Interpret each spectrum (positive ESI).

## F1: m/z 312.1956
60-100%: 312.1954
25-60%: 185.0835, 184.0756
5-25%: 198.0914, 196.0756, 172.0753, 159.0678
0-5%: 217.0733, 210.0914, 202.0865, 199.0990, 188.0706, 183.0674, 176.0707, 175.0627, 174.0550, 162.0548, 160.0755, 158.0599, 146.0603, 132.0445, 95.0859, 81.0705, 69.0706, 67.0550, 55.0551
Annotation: Formula only (level 4): C20H25NO2, [M+H]+. Observed at 250 s.
Assigned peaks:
312.1954 precursor
198.0914 C13H12NO+
196.0756 C13H10NO+
188.0706 C11H10NO2+
185.0835 C12H11NO+•
184.0756 C12H10NO+
172.0753 C11H10NO+
162.0548 C9H8NO2+
159.0678 C10H9NO+•
69.0706 C5H9+
67.0550 C5H7+
55.0551 C4H7+

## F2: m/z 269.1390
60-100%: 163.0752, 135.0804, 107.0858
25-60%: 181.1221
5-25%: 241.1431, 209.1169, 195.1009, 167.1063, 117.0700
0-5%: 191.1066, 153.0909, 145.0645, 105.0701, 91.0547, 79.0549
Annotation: Ion formula C14H21O5+; adduct and structure open. Observed at 221 s.
Assigned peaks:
241.1431 C13H21O4+ (loss of CO)
209.1169 C12H17O3+ (loss of C2H4O2)
195.1009 C11H15O3+ (loss of C3H6O2)
191.1066 C12H15O2+ (loss of C2H6O3)
181.1221 C11H17O2+ (loss of C3H4O3)
167.1063 C10H15O2+
163.0752 C10H11O2+
135.0804 C9H11O+
117.0700 C9H9+
107.0858 C8H11+
79.0549 C6H7+

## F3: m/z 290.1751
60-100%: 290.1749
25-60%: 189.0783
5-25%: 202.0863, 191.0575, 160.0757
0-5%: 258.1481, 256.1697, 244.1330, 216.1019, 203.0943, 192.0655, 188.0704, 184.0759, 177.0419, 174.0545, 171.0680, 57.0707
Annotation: Ion formula C17H24NO3+; adduct and structure open. Observed at 205 s.
Assigned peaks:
290.1749 precursor
216.1019 C13H14NO2+ (loss of C4H10O)
202.0863 C12H12NO2+ (loss of C5H12O)
192.0655 C10H10NO3+ (loss of C7H14)
191.0575 C10H9NO3+•
189.0783 C11H11NO2+•
188.0704 C11H10NO2+
174.0545 C10H8NO2+
160.0757 C10H10NO+

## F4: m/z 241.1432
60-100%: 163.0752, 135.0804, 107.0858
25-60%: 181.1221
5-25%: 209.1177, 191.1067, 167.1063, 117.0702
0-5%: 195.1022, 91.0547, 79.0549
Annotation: Ion formula C13H21O4+; adduct and structure open. Observed at 221 s.
Assigned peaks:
209.1177 C12H17O3+ (loss of CH4O)
191.1067 C12H15O2+ (loss of CH6O2)
181.1221 C11H17O2+ (loss of C2H4O2)
167.1063 C10H15O2+ (loss of C3H6O2)
163.0752 C10H11O2+ (loss of C3H10O2)
135.0804 C9H11O+
117.0702 C9H9+
107.0858 C8H11+
79.0549 C6H7+

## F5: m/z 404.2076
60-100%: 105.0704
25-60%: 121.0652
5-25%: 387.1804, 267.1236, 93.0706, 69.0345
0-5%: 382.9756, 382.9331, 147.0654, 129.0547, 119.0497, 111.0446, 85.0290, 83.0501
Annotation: Likely formula C22H26O6 ([M+NH4]+, ion C22H30NO6+). Observed at 210 s.
Assigned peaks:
387.1804 C22H27O6+ (loss of NH3)
267.1236 C14H19O5+
147.0654 C6H11O4+
129.0547 C6H9O3+
121.0652 C8H9O+
111.0446 C6H7O2+
105.0704 C8H9+
93.0706 C7H9+
85.0290 C4H5O2+
83.0501 C5H7O+
69.0345 C4H5O+
Candidates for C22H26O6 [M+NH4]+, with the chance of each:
Cc1ccc(C2OC3COC(c4ccc(C)cc4)OC3C(C(O)CO)O2)cc1 (0.47)
Cc1ccc(C2OCC(C(O)C(O)C3COC(c4ccc(C)cc4)O3)O2)cc1 (0.09)
Cc1ccccc1C1OC2COC(c3ccccc3C)OC2C(C(O)CO)O1 (0.04)
Cc1ccc(C2OCC(C3OC(c4ccc(C)cc4)OC3C(O)CO)O2)cc1 (0.03)
other (0.37)

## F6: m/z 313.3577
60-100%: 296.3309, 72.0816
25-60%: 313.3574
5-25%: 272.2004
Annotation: Likely formula C20H44N2 ([M+H]+, ion C20H45N2+). Observed at 232 s.
Assigned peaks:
313.3574 precursor
296.3309 C20H42N+ (loss of NH3)
72.0816 C4H10N+

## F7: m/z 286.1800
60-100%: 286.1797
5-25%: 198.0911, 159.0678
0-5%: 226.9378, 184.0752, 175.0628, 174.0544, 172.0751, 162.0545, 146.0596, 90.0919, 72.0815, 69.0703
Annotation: Likely formula C18H23NO2 ([M+H]+, ion C18H24NO2+). Observed at 245 s.
Assigned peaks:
286.1797 precursor
198.0911 C13H12NO+ (loss of C5H12O)
184.0752 C12H10NO+
175.0628 C10H9NO2+•
174.0544 C10H8NO2+
172.0751 C11H10NO+
162.0545 C9H8NO2+
159.0678 C10H9NO+•
146.0596 C9H8NO+
90.0919 C4H12NO+
72.0815 C4H10N+
69.0703 C5H9+
Candidates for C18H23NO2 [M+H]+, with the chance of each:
1-hydroxy-2-(non-1-en-1-yl)quinolin-4-one, CCCCCCCC=Cc1cc(=O)c2ccccc2n1O (0.48)
CCCCCC=CCc1c(C)c(O)c2ccccc2[n+]1[O-] (0.28)
other (0.24)

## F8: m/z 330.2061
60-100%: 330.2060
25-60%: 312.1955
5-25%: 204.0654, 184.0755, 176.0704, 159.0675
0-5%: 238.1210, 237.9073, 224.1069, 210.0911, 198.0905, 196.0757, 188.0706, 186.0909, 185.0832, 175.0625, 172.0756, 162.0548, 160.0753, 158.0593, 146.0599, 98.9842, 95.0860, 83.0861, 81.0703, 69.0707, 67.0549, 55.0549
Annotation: Level 4: C20H27NO3 | [M+H]+. Observed at 222 s.
Assigned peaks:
330.2060 precursor
312.1955 C20H26NO2+ (loss of H2O)
204.0654 C11H10NO3+
188.0706 C11H10NO2+
185.0832 C12H11NO+•
184.0755 C12H10NO+
176.0704 C10H10NO2+
172.0756 C11H10NO+
159.0675 C10H9NO+•
81.0703 C6H9+
69.0707 C5H9+
67.0549 C5H7+
55.0549 C4H7+

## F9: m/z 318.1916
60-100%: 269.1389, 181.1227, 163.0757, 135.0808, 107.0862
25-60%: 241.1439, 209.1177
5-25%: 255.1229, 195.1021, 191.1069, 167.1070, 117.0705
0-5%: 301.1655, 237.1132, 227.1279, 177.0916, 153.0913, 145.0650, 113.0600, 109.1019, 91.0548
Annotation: Likely formula C15H24O6 ([M+NH4]+, ion C15H28NO6+). Observed at 220 s.
Assigned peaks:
269.1389 C14H21O5+ (loss of CH7NO)
255.1229 C13H19O5+ (loss of C2H9NO)
241.1439 C13H21O4+ (loss of C2H7NO2)
209.1177 C12H17O3+
191.1069 C12H15O2+
181.1227 C11H17O2+
167.1070 C10H15O2+
163.0757 C10H11O2+
135.0808 C9H11O+
117.0705 C9H9+
113.0600 C6H9O2+
107.0862 C8H11+

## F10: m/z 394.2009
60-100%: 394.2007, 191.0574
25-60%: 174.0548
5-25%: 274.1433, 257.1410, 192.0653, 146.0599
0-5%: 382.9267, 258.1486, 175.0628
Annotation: Precursor ion composition C24H28NO4+; no structure assigned. Observed at 246 s.
Assigned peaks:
394.2007 precursor
274.1433 C16H20NO3+
192.0653 C10H10NO3+
191.0574 C10H9NO3+•
174.0548 C10H8NO2+
146.0599 C9H8NO+

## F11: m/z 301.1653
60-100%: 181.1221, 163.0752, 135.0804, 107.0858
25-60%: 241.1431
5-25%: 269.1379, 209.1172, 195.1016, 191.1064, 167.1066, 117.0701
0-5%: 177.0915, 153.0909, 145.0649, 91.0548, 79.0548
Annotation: Likely formula C15H24O6 ([M+H]+, ion C15H25O6+). Observed at 220 s.
Assigned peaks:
269.1379 C14H21O5+ (loss of CH4O)
241.1431 C13H21O4+ (loss of C2H4O2)
209.1172 C12H17O3+ (loss of C3H8O3)
195.1016 C11H15O3+
191.1064 C12H15O2+
181.1221 C11H17O2+
167.1066 C10H15O2+
163.0752 C10H11O2+
135.0804 C9H11O+
117.0701 C9H9+
107.0858 C8H11+

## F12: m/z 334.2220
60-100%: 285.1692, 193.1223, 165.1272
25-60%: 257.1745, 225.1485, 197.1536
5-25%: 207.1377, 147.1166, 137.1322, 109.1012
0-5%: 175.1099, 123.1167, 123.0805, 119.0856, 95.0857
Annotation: Likely formula C16H28O6 ([M+NH4]+, ion C16H32NO6+). Observed at 239 s.
Assigned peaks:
285.1692 C15H25O5+ (loss of CH7NO)
257.1745 C14H25O4+ (loss of C2H7NO2)
225.1485 C13H21O3+
207.1377 C13H19O2+
197.1536 C12H21O2+
165.1272 C11H17O+
147.1166 C11H15+
137.1322 C10H17+
109.1012 C8H13+
Candidates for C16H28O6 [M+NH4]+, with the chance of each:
trimethyl 1,3,5-trimethylheptane-1,3,5-tricarboxylate, CCC(C)(CC(C)(CC(C)C(=O)OC)C(=O)OC)C(=O)OC (0.18)
trimethyl decane-1,2,3-tricarboxylate, CCCCCCCC(C(=O)OC)C(CC(=O)OC)C(=O)OC (0.04)
other (0.78)

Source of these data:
MS platform: Q Exactive Focus
Preparation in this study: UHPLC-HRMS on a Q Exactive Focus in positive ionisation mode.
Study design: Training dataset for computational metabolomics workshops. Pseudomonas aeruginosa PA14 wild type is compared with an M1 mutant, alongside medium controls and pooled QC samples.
Run type: pooled QC
Method: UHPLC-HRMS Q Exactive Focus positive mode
Project: PA M1 PA14 dataset workshop material
Keywords: workshop, pseudomonas aeruginosa
